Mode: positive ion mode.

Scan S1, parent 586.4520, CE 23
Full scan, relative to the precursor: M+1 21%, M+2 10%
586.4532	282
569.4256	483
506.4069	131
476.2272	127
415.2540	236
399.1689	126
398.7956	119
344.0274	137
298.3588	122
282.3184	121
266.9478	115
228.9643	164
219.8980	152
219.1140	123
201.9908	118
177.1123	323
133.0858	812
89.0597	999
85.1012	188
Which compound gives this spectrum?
Ion C29H64NO10+, likely [M+NH4]+ of C29H60O10; structure open. Class: Organooxygen compounds. Retention 26.7 min.
Chance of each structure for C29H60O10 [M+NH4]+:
CCCCCCCCCCCOCCOCCOCCOCCOCCOCCOCCOCCOCCO, p=0.52
not listed, p=0.48
Peak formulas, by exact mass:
m/z 586.4532 precursor
m/z 569.4256 C29H61O10+ loss of NH3
m/z 415.2540 C18H39O10+
m/z 177.1123 C8H17O4+
m/z 133.0858 C6H13O3+
m/z 89.0597 C4H9O2+
m/z 85.1012 C6H13+

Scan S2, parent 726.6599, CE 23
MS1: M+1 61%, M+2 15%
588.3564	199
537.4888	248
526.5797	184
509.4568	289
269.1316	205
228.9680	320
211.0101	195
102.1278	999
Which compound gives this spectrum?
Composition C44H88NO6+; not identified further. Class: Glycerolipids. Retention 19.9 min.
Peak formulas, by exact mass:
m/z 537.4888 C34H65O4+
m/z 509.4568 C32H61O4+

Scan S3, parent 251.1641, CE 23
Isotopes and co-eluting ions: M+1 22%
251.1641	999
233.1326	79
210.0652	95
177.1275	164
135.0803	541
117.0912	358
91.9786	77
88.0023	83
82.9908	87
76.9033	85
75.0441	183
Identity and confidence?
Composition C15H23O3+; not identified further. Retention 22.2 min.
Peak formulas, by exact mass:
m/z 251.1641 precursor
m/z 177.1275 C12H17O+ loss of C3H6O2
m/z 135.0803 C9H11O+
m/z 117.0912 C6H13O2+
m/z 75.0441 C3H7O2+

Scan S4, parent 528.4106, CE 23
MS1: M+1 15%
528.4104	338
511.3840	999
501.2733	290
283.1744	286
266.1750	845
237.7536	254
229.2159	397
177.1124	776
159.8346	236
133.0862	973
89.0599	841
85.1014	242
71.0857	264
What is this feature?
Composition C26H58NO9+; not identified further. Class: Organooxygen compounds. Retention 18.3 min.
Peak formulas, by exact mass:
m/z 528.4104 precursor
m/z 511.3840 C26H55O9+ loss of NH3
m/z 283.1744 C12H27O7+
m/z 266.1750 C15H24NO3+
m/z 229.2159 C14H29O2+
m/z 177.1124 C8H17O4+
m/z 133.0862 C6H13O3+
m/z 89.0599 C4H9O2+
m/z 85.1014 C6H13+
m/z 71.0857 C5H11+

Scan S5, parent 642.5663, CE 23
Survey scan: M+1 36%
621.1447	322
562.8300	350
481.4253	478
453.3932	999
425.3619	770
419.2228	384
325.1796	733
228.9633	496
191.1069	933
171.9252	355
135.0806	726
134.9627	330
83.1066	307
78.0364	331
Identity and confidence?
Tentative composition C38H76NO6+. Retention 15.2 min.
Peak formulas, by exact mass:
m/z 481.4253 C30H57O4+
m/z 453.3932 C28H53O4+
m/z 425.3619 C26H49O4+
m/z 191.1069 C12H15O2+
m/z 135.0806 C9H11O+

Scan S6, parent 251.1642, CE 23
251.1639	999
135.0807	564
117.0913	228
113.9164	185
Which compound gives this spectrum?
Composition C15H23O3+; not identified further. Retention 23.7 min.
Peak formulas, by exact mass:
m/z 251.1639 precursor
m/z 135.0807 C9H11O+
m/z 117.0913 C6H13O2+

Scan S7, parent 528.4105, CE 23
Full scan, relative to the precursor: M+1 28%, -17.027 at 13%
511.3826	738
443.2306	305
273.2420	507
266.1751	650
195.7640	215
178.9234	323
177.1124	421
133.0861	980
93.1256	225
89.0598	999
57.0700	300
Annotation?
Composition C26H58NO9+; not identified further. Class: Organooxygen compounds. Retention 16.8 min.
Peak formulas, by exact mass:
m/z 511.3826 C26H55O9+ loss of NH3
m/z 273.2420 C16H33O3+
m/z 266.1751 C15H24NO3+
m/z 177.1124 C8H17O4+
m/z 133.0861 C6H13O3+
m/z 89.0598 C4H9O2+
m/z 57.0700 C4H9+

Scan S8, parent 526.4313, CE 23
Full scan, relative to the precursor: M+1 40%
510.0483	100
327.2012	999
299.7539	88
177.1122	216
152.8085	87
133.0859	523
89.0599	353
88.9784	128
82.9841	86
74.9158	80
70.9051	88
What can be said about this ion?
Ion C27H60NO8+, likely [M+NH4]+ of C27H56O8; structure open. Class: Organooxygen compounds. Retention 26.8 min.
Chance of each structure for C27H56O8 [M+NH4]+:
CCCCCCCCCCCCCOCCOCCOCCOCCOCCOCCOCCO, p=0.19
CCCCCCCCCCCC(C)OCCOCCOCCOCCOCCOCCOCCO (in silico), p=0.10
not listed, p=0.71
Peak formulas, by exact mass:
m/z 327.2012 C14H31O8+

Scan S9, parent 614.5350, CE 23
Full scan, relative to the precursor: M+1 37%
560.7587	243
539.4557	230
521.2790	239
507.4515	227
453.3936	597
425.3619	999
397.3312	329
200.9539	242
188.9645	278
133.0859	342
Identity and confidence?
Composition C36H72NO6+; not identified further. Class: Glycerolipids. Retention 16.8 min.
Peak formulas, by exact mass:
m/z 453.3936 C28H53O4+
m/z 425.3619 C26H49O4+
m/z 397.3312 C24H45O4+

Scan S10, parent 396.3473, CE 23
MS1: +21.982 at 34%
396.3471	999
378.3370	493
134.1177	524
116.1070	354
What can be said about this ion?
Composition C24H46NO3+; not identified further. Class: Fatty Acyls. Retention 26.9 min.
Peak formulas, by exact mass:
m/z 396.3471 precursor
m/z 378.3370 C24H44NO2+ loss of H2O
m/z 134.1177 C6H16NO2+
m/z 116.1070 C6H14NO+

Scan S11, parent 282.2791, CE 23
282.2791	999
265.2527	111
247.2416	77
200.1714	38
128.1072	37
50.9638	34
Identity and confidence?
Composition C18H36NO+; not identified further. Class: Fatty Acyls. Possibly formed in the source. Retention 27.0 min.
Peak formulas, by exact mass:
m/z 282.2791 precursor
m/z 265.2527 C18H33O+ loss of NH3
m/z 247.2416 C18H31+ loss of H2O + NH3
m/z 128.1072 C7H14NO+

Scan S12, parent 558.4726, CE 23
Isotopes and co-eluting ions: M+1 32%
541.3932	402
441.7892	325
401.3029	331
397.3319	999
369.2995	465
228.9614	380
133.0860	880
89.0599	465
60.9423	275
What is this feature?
Ion C32H64NO6+, likely [M+NH4]+ of C32H60O6; structure open. Class: Glycerolipids. Retention 18.6 min.
Chance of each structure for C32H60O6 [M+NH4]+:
2,2-bis(octanoyloxymethyl)butyl decanoate, CCCCCCCCCC(=O)OCC(CC)(COC(=O)CCCCCCC)COC(=O)CCCCCCC, p=0.09
not listed, p=0.91
Peak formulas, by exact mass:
m/z 397.3319 C24H45O4+
m/z 369.2995 C22H41O4+

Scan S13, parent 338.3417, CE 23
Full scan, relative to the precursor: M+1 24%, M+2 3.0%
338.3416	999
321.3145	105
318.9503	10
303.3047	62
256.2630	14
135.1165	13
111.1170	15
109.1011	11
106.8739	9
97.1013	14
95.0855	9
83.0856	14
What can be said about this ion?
[M+H]+ of C22H43NO. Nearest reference: FA 22:1 amide; the fit is partial. The chain is known only by its carbons and double bonds. Belongs to fatty acid amide. Retention 18.2 min.
Peak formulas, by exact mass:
m/z 338.3416 precursor
m/z 321.3145 C22H41O+ loss of NH3
m/z 303.3047 C22H39+ loss of H2O + NH3
m/z 256.2630 C16H34NO+ loss of C6H10
m/z 135.1165 C10H15+
m/z 111.1170 C8H15+
m/z 109.1011 C8H13+
m/z 97.1013 C7H13+
m/z 95.0855 C7H11+
m/z 83.0856 C6H11+

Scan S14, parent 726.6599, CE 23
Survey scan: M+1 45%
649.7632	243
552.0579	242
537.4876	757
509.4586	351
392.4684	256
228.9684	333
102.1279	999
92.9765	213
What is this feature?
Composition C44H88NO6+; not identified further. Class: Glycerolipids. Retention 17.4 min.
Peak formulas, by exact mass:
m/z 537.4876 C34H65O4+

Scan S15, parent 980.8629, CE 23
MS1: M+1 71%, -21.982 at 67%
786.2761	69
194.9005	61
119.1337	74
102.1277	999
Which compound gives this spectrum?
Composition C63H114NO6+; not identified further. Retention 17.7 min.

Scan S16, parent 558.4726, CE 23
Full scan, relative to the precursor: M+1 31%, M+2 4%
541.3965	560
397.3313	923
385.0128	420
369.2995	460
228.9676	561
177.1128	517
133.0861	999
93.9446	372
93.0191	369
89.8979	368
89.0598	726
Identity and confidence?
Ion C32H64NO6+, likely [M+NH4]+ of C32H60O6; structure open. Class: Glycerolipids. Retention 17.5 min.
Chance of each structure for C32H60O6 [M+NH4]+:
2,2-bis(octanoyloxymethyl)butyl decanoate, CCCCCCCCCC(=O)OCC(CC)(COC(=O)CCCCCCC)COC(=O)CCCCCCC, p=0.09
not listed, p=0.91
Peak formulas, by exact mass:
m/z 397.3313 C24H45O4+
m/z 369.2995 C22H41O4+
m/z 93.0191 C2H5O4+

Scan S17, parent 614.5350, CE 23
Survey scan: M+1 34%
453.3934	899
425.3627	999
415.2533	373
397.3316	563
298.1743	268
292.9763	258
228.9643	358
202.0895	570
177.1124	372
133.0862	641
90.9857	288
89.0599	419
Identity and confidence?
Tentative composition C36H72NO6+. Retention 18.0 min.
Peak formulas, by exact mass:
m/z 453.3934 C28H53O4+
m/z 425.3627 C26H49O4+
m/z 397.3316 C24H45O4+

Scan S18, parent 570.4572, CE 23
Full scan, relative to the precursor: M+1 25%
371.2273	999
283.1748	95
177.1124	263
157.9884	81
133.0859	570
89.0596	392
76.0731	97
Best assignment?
Ion C29H64NO9+, likely [M+NH4]+ of C29H60O9; structure open. Retention 26.8 min.
Chance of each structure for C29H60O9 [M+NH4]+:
CCCCCCCCCCCC(C)OCCOCCOCCOCCOCCOCCOCCOCCO, p=0.23
CCCCCCCCCCCCCOCCOCCOCCOCCOCCOCCOCCOCCO, p=0.06
CCCCCCC(CCCCCC)OCCOCCOCCOCCOCCOCCOCCOCCO (in silico), p=0.03
not listed, p=0.68
Peak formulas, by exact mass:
m/z 371.2273 C16H35O9+
m/z 283.1748 C12H27O7+
m/z 177.1124 C8H17O4+
m/z 133.0859 C6H13O3+
m/z 89.0596 C4H9O2+

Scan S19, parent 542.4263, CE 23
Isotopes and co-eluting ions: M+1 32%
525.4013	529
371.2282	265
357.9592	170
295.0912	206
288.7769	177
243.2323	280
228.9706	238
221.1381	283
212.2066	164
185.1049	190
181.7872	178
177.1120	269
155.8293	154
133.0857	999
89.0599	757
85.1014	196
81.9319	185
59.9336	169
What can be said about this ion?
Ion C27H60NO9+, likely [M+NH4]+ of C27H56O9; structure open. Class: Organooxygen compounds. Retention 26.7 min.
Chance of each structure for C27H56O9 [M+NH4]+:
CCCCCCCCCCCOCCOCCOCCOCCOCCOCCOCCOCCO, p=0.29
not listed, p=0.71
Peak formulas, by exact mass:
m/z 371.2282 C16H35O9+
m/z 243.2323 C15H31O2+
m/z 221.1381 C10H21O5+
m/z 177.1120 C8H17O4+
m/z 133.0857 C6H13O3+
m/z 89.0599 C4H9O2+
m/z 85.1014 C6H13+

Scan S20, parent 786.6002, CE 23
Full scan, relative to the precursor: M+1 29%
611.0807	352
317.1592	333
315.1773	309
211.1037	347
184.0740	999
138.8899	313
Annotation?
phosphatidylcholine; PC 36:2; C44H84NO8P; [M+H]+. Only the total of carbons and double bonds is known. Retention 21.9 min.
Peak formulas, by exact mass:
m/z 184.0740 C5H15NO4P+

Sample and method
Organism or sample type: Homo sapiens
Instrument: Thermo Orbitrap Exploris 240
Study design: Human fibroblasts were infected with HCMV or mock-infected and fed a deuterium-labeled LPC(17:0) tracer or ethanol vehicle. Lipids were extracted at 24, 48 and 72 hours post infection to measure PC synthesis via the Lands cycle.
Material: cultured fibroblast cells
Treatment: mock infection
Strain: HFF-hTERT fibroblasts
Time: 24 hours post infection
This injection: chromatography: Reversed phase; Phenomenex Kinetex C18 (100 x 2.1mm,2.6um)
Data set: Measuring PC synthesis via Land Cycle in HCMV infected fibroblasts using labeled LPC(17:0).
